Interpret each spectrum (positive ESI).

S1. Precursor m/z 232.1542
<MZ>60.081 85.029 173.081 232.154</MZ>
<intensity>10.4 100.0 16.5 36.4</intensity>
<annotation>"C3H10N+ (loss of C8H12O4)" "C4H5O2+ (loss of C7H17NO2)" "C8H13O4+ (loss of C3H9N)" "precursor"</annotation>
Annotation: Lipid CAR 4:0 (C11H22NO4, [M]+), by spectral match. The spectrum gives chain length, not branching or attachment site. Eluted at 36 s.

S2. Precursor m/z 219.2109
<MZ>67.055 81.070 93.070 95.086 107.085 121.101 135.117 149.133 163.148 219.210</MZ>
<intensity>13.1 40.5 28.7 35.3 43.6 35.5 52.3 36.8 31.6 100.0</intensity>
<annotation>"C5H7+ (loss of C11H20)" "C6H9+ (loss of C10H18)" "C7H9+ (loss of C9H18)" "C7H11+ (loss of C9H16)" "C8H11+ (loss of C8H16)" "C9H13+ (loss of C7H14)" "C10H15+ (loss of C6H12)" "C11H17+ (loss of C5H10)" "C12H19+ (loss of C4H8)" "precursor"</annotation>
Annotation: Ion formula C16H27+; adduct and structure open. (p = 1.00). Eluted at 463 s.

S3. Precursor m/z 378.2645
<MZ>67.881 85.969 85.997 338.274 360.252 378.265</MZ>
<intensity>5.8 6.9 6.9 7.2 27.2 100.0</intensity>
<annotation>"" "" "" "" "C22H34NO3+ (loss of H2O)" "precursor"</annotation>
Annotation: Ion formula C22H36NO4+; adduct and structure open. (p = 0.92). Eluted at 261 s.
Chance of each structure for C22H35NO4 [M+H]+: CCN1CC2(C)CCC(O)C34C1C(CC23)C12CCC(CC14)C(O)(CO)C2O: 19% | none of these: 81%

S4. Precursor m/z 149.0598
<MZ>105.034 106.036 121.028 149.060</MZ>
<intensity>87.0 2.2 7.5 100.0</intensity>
<annotation>"C7H5O+ (loss of C2H4O)" "" "C7H5O2+ (loss of C2H4)" "precursor"</annotation>
Annotation: Ion formula C9H9O2+; adduct and structure open. (p = 0.98). Eluted at 349 s.
Chance of each structure: 2-Hydroxyethyl benzoate, O=C(OCCO)c1ccccc1 as [M+H-H2O]+: 22% | Vinyl benzoate, C=COC(=O)c1ccccc1 as [M+H]+: 5% | Cinnamic acid, O=C(O)C=Cc1ccccc1 as [M+H]+: 4% | none of these: 69%

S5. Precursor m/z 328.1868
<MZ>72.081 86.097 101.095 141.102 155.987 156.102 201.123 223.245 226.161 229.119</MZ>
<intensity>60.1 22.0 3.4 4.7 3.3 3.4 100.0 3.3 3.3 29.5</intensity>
<annotation>"C4H10N+" "C5H12N+" "" "C7H13N2O+ (loss of C8H13NO4)" "" "" "C9H17N2O3+ (loss of C6H9NO2)" "" "" "C10H17N2O4+ (loss of C5H9NO)"</annotation>
Annotation: Ion formula C15H26N3O5+; adduct and structure open. (p = 0.93). Eluted at 172 s.

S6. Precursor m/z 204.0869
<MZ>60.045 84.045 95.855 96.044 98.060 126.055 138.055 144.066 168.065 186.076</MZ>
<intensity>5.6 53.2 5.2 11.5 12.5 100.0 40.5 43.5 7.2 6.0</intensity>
<annotation>"C2H6NO+ (loss of C6H8O4)" "C4H6NO+ (loss of C4H8O4)" "" "C5H6NO+ (loss of C3H8O4)" "C5H8NO+ (loss of C3H6O4)" "C6H8NO2+ (loss of C2H6O3)" "C7H8NO2+ (loss of CH6O3)" "C6H10NO3+ (loss of C2H4O2)" "C8H10NO3+ (loss of 2 H2O)" "C8H12NO4+ (loss of H2O)"</annotation>
Annotation: Neutral formula C8H15NO6 ([M+H-H2O]+); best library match N-acetylglucosamine, SMILES CC(=O)NC1C(O)OC(CO)C(O)C1O. Could also be N-Acetyl-D-Mannosamine (CC(=O)NC(C=O)C(O)C(O)C(O)CO). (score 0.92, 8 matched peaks). Eluted at 126 s.

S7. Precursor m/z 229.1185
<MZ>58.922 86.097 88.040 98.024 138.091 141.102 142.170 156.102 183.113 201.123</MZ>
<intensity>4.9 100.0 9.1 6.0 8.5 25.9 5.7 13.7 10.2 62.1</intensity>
<annotation>"" "C5H12N+ (loss of C5H5NO4)" "C3H6NO2+ (loss of C7H11NO2)" "C4H4NO2+ (loss of C6H13NO2)" "C8H12NO+ (loss of C2H5NO3)" "C7H13N2O+ (loss of C3H4O3)" "" "C8H14NO2+ (loss of C2H3NO2)" "C9H15N2O2+ (loss of CH2O2)" "C9H17N2O3+ (loss of CO)"</annotation>
Annotation: Ion formula C10H17N2O4+; adduct and structure open. (p = 1.00). Eluted at 173 s.

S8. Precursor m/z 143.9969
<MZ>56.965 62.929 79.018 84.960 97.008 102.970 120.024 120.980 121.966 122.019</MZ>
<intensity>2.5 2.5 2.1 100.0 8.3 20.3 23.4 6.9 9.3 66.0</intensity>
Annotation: No annotation. Eluted at 199 s.

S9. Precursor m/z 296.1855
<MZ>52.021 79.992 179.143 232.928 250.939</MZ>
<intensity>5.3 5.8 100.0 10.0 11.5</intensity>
<annotation>"" "" "C12H19O+ (loss of C4H7NO3)" "" ""</annotation>
Annotation: Ion formula C16H26NO4+; adduct and structure open. (p = 0.97). Eluted at 327 s.

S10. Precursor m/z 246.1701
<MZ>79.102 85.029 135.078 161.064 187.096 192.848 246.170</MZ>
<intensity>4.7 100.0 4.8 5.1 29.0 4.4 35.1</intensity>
<annotation>"" "C4H5O2+ (loss of C8H19NO2)" "" "" "C9H15O4+ (loss of C3H9N)" "" "precursor"</annotation>
Annotation: Ion formula C12H24NO4+; adduct and structure open. (p = 0.95). Eluted at 92 s.

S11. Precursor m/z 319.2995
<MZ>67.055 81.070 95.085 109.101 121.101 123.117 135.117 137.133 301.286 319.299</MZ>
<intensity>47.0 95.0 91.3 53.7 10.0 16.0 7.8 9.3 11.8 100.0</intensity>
<annotation>"C5H7+" "C6H9+" "C7H11+" "C8H13+" "C9H13+ (loss of C13H26O)" "C9H15+ (loss of C13H24O)" "C10H15+ (loss of C12H24O)" "C10H17+ (loss of C12H22O)" "" "precursor"</annotation>
Annotation: Ion formula C22H39O+; adduct and structure open. Likely class: Fatty Acyls. (p = 1.00). Eluted at 462 s.

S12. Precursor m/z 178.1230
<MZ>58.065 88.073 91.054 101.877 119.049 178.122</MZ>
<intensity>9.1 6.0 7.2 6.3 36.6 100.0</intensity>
<annotation>"C3H8N+ (loss of C8H8O)" "" "C7H7+ (loss of C4H9NO)" "" "C8H7O+ (loss of C3H9N)" "precursor"</annotation>
Annotation: C11H16NO+; most likely C11H15NO as [M+H]+. No structure assigned. (p = 0.92). Eluted at 279 s.

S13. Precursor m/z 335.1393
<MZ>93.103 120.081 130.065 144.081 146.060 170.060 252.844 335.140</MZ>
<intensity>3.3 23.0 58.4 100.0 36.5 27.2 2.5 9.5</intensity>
<annotation>"" "C8H10N+" "C9H8N+" "C10H10N+ (loss of C10H9NO3)" "C9H8NO+ (loss of C11H11NO2)" "C11H8NO+ (loss of C9H11NO2)" "" "precursor"</annotation>
Annotation: Ion formula C20H19N2O3+; adduct and structure open. (p = 0.99). Eluted at 191 s.

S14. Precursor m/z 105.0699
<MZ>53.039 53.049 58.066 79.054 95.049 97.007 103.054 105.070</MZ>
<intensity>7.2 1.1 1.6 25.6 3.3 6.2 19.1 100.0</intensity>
<annotation>"C4H5+ (loss of C4H4)" "" "" "C6H7+ (loss of C2H2)" "" "" "" "precursor"</annotation>
Annotation: Ion formula C8H9+; adduct and structure open. (p = 1.00). Eluted at 170 s.

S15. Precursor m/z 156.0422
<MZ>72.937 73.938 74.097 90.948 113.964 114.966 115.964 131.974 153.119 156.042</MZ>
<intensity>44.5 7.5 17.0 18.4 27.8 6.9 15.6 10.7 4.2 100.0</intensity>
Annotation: No annotation. Eluted at 177 s.

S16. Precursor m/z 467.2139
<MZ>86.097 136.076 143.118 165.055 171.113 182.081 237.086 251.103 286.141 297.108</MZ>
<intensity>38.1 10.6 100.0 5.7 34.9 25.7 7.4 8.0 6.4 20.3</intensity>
<annotation>"C5H12N+" "C8H10NO+" "C7H15N2O+" "C9H9O3+" "C8H15N2O2+" "C9H12NO3+" "" "C12H15N2O4+" "C12H20N3O5+ (loss of C9H11NO3)" "C13H17N2O6+ (loss of C8H14N2O2)"</annotation>
Annotation: C21H31N4O8+; most likely C21H30N4O8 as [M+H]+. No structure assigned. Likely class: Polypeptides. (p = 0.99). Eluted at 147 s.

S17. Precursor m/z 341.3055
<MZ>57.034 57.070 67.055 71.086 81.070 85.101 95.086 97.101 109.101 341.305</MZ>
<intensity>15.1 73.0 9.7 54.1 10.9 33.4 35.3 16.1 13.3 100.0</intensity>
<annotation>"C3H5O+" "C4H9+" "C5H7+" "C5H11+" "C6H9+" "C6H13+" "C7H11+" "C7H13+" "C8H13+" "precursor"</annotation>
Annotation: Ion formula C21H41O3+; adduct and structure open. (p = 1.00). Eluted at 506 s.

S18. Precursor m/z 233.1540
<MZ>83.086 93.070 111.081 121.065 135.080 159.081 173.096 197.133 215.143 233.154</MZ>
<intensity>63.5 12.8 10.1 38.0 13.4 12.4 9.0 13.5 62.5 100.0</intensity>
<annotation>"C6H11+ (loss of C9H10O2)" "C7H9+ (loss of C8H12O2)" "C7H11O+ (loss of C8H10O)" "C8H9O+ (loss of C7H12O)" "C9H11O+ (loss of C6H10O)" "C11H11O+ (loss of C4H10O)" "C12H13O+ (loss of C3H8O)" "C15H17+ (loss of 2 H2O)" "C15H19O+ (loss of H2O)" "precursor"</annotation>
Annotation: Ion formula C15H21O2+; adduct and structure open. (p = 1.00). Eluted at 302 s.

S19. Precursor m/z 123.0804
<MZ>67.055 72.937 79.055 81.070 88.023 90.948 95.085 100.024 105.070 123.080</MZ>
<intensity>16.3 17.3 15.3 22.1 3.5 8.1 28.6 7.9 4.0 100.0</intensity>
<annotation>"C5H7+ (loss of C3H4O)" "" "C6H7+ (loss of C2H4O)" "C6H9+ (loss of C2H2O)" "" "" "C7H11+ (loss of CO)" "" "C8H9+ (loss of H2O)" "precursor"</annotation>
Annotation: Ion formula C8H11O+; adduct and structure open. (p = 1.00). Eluted at 181 s.

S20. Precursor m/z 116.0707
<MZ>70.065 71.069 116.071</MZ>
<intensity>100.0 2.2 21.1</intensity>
<annotation>"C4H8N+ (loss of CH2O2)" "" "precursor"</annotation>
Annotation: Ion formula C5H10NO2+; adduct and structure open. May be an in-source fragment. (p = 1.00). Eluted at 14 s.

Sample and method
Species: Mus musculus
Mass spectrometer: Q Exactive
Sample metadata: setting: normal light:dark cycle; latitude and longitude as deposited: 40.10 N, 107.25 W; material: blood plasma; time: day 64; strain: C57BL/6N; treatment: vehicle (borate-buffered saline); method: C18 reverse phase, positive mode, Q Exactive; social defeat: yes
Dataset: ONR Primary - plasma
MassIVE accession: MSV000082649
